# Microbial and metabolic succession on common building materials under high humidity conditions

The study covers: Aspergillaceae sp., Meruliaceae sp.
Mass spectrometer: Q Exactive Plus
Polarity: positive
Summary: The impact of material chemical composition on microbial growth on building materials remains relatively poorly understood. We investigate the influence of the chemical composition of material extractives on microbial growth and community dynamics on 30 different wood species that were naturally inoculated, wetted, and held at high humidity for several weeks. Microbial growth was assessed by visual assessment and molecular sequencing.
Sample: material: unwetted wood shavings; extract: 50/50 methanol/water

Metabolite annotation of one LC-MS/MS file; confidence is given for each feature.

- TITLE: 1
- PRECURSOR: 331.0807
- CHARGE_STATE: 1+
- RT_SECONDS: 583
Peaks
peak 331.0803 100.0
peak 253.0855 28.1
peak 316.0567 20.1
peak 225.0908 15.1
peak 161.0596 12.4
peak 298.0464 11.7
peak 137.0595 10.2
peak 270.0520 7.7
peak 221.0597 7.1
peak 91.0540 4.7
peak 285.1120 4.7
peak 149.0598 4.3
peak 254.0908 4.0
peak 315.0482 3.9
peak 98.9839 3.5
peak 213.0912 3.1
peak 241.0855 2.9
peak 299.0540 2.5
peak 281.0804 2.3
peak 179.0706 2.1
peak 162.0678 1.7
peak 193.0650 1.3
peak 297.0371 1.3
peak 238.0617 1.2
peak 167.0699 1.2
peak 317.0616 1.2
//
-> The ion is C17H15O7+.
Annotated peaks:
- 91.0540 C7H7+
- 137.0595 C8H9O2+ loss of C9H6O5
- 149.0598 C9H9O2+ loss of C8H6O5
- 161.0596 C10H9O2+ loss of C7H6O5
- 167.0699 C9H11O3+ loss of C8H4O4
- 179.0706 C10H11O3+ loss of C7H4O4
- 193.0650 C14H9O+ loss of C3H6O6
- 213.0912 C14H13O2+ loss of C3H2O5
- 221.0597 C15H9O2+ loss of C2H6O5
- 225.0908 C15H13O2+ loss of C2H2O5
- 241.0855 C15H13O3+ loss of C2H2O4
- 253.0855 C16H13O3+ loss of CH2O4
- 270.0520 C15H10O5+•
- 298.0464 C16H10O6+•
- 299.0540 C16H11O6+ loss of CH4O
- 315.0482 C16H11O7+ loss of CH4
- 316.0567 C16H12O7+•
- 331.0803 C17H15O7+ (precursor)

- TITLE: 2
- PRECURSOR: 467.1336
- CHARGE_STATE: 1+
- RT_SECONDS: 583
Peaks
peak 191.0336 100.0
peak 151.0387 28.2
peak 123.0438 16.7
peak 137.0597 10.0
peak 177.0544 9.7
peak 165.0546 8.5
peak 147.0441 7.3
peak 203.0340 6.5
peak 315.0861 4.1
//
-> C25H23O9+; most likely C25H22O9 as [M+H]+. No structure assigned. Class: Flavonoids.
Annotated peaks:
- 123.0438 C7H7O2+
- 137.0597 C8H9O2+
- 147.0441 C9H7O2+
- 151.0387 C8H7O3+
- 165.0546 C9H9O3+
- 177.0544 C10H9O3+
- 191.0336 C10H7O4+
- 203.0340 C11H7O4+
- 315.0861 C17H15O6+ loss of C8H8O3
Possible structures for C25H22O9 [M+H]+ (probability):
- COc1cc(C2CC(=O)Oc3cc(O)c4c(c32)OC(c2ccc(O)c(O)c2)C(O)C4)ccc1O: 0.11
- not listed: 0.89

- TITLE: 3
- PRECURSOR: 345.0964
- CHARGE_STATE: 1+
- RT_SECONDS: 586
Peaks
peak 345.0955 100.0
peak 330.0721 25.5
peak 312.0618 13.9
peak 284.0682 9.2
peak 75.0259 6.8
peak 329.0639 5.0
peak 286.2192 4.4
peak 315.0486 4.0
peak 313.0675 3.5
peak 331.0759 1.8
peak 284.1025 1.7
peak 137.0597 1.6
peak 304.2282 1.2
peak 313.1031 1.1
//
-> C18H17O7+; most likely C18H16O7 as [M+H]+. No structure assigned.
Annotated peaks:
- 137.0597 C8H9O2+
- 284.0682 C16H12O5+•
- 312.0618 C17H12O6+•
- 315.0486 C16H11O7+ loss of C2H6
- 329.0639 C17H13O7+ loss of CH4
- 330.0721 C17H14O7+•
- 345.0955 C18H17O7+ (precursor)
Possible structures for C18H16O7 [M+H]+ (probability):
- Cirsilineol, COc1cc(-c2cc(=O)c3c(O)c(OC)c(OC)cc3o2)ccc1O: 0.50
- Eupatorin, COc1ccc(-c2cc(=O)c3c(O)c(OC)c(OC)cc3o2)cc1O: 0.31
- not listed: 0.19

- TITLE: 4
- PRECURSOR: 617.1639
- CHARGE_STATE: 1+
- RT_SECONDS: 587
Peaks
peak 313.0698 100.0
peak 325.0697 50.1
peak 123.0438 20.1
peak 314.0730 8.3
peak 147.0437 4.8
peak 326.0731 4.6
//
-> C33H29O12+; most likely C33H28O12 as [M+H]+. No structure assigned.
Annotated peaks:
- 123.0438 C7H7O2+
- 147.0437 C9H7O2+
- 313.0698 C17H13O6+
- 325.0697 C18H13O6+

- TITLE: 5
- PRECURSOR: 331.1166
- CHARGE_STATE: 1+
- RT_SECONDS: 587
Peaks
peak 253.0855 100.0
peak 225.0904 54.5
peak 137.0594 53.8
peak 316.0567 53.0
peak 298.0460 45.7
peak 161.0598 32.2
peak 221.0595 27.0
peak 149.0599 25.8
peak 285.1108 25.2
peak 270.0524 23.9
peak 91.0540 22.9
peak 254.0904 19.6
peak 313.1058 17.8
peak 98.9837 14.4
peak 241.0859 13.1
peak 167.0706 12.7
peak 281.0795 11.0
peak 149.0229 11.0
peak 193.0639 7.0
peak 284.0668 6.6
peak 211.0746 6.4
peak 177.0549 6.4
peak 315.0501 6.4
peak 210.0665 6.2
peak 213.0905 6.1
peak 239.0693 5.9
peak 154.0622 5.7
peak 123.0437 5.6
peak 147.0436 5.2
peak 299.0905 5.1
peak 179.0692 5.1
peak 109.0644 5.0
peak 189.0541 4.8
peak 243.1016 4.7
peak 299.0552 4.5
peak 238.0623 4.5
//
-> C18H19O6+; most likely C18H18O6 as [M+H]+. No structure assigned.
Annotated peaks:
- 91.0540 C7H7+
- 109.0644 C7H9O+
- 123.0437 C7H7O2+
- 137.0594 C8H9O2+ loss of C10H10O4
- 147.0436 C9H7O2+ loss of C9H12O4
- 149.0229 C8H5O3+ loss of C10H14O3
- 149.0599 C9H9O2+ loss of C9H10O4
- 161.0598 C10H9O2+ loss of C8H10O4
- 167.0706 C9H11O3+ loss of C9H8O3
- 177.0549 C10H9O3+ loss of C8H10O3
- 179.0692 C10H11O3+ loss of C8H8O3
- 189.0541 C11H9O3+ loss of C7H10O3
- 193.0639 C14H9O+ loss of C4H10O5
- 211.0746 C14H11O2+ loss of C4H8O4
- 213.0905 C14H13O2+ loss of C4H6O4
- 221.0595 C15H9O2+ loss of C3H10O4
- 225.0904 C15H13O2+ loss of C3H6O4
- 239.0693 C15H11O3+ loss of C3H8O3
- 241.0859 C15H13O3+ loss of C3H6O3
- 243.1016 C15H15O3+ loss of C3H4O3
- 253.0855 C16H13O3+ loss of C2H6O3
- 270.0524 C15H10O5+•
- 281.0795 C17H13O4+ loss of CH6O2
- 285.1108 C17H17O4+ loss of CH2O2
- 299.0905 C17H15O5+ loss of CH4O
- 313.1058 C18H17O5+ loss of H2O

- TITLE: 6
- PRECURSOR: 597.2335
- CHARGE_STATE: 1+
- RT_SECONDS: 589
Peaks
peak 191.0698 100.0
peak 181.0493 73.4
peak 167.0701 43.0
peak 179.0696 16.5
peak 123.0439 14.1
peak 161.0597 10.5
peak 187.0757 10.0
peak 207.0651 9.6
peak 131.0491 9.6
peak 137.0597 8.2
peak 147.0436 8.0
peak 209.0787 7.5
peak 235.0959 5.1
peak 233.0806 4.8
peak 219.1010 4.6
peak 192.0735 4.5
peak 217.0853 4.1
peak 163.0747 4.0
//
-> Level 3: related to the [M+H]+ ion of HDPP-syringaresinol, COc1cc(C(=O)C(CO)Oc2c(OC)cc(C3OCC4C(c5cc(OC)c(O)c(OC)c5)OCC34)cc2OC)cc(OC)c1O, with -CH2O2 (-46.0055 Da). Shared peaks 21, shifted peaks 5. Likely C32H36O11, observed as [M+H]+. The formula is firmer than the structure.
Annotated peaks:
- 123.0439 C7H7O2+
- 131.0491 C9H7O+
- 137.0597 C8H9O2+
- 161.0597 C10H9O2+
- 163.0747 C10H11O2+
- 167.0701 C9H11O3+
- 179.0696 C10H11O3+
- 181.0493 C9H9O4+
- 187.0757 C12H11O2+
- 191.0698 C11H11O3+
- 207.0651 C11H11O4+
- 217.0853 C13H13O3+
- 219.1010 C13H15O3+
- 233.0806 C13H13O4+
- 235.0959 C13H15O4+

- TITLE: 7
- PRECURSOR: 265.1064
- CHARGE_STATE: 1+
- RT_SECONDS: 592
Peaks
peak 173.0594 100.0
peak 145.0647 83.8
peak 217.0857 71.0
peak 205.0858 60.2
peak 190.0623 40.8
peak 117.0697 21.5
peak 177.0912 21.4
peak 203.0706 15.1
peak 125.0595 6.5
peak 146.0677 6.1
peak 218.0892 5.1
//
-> The ion is C14H17O5+.
Annotated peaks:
- 117.0697 C9H9+ loss of C5H8O5
- 125.0595 C7H9O2+ loss of C7H8O3
- 145.0647 C10H9O+ loss of C4H8O4
- 173.0594 C11H9O2+ loss of C3H8O3
- 177.0912 C11H13O2+ loss of C3H4O3
- 190.0623 C11H10O3+•
- 203.0706 C12H11O3+ loss of C2H6O2
- 205.0858 C12H13O3+ loss of C2H4O2
- 217.0857 C13H13O3+ loss of CH4O2

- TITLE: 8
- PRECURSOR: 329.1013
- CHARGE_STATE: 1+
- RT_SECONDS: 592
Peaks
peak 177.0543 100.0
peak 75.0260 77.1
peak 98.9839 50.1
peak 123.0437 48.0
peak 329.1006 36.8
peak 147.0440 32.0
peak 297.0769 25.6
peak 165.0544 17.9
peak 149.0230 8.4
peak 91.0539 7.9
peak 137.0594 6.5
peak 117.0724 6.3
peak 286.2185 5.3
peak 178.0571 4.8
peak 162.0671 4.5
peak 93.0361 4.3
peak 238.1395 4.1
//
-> The ion is C18H17O6+.
Annotated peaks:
- 91.0539 C7H7+
- 123.0437 C7H7O2+
- 137.0594 C8H9O2+ loss of C10H8O4
- 147.0440 C9H7O2+ loss of C9H10O4
- 149.0230 C8H5O3+ loss of C10H12O3
- 165.0544 C9H9O3+ loss of C9H8O3
- 177.0543 C10H9O3+ loss of C8H8O3
- 329.1006 C18H17O6+ (precursor)
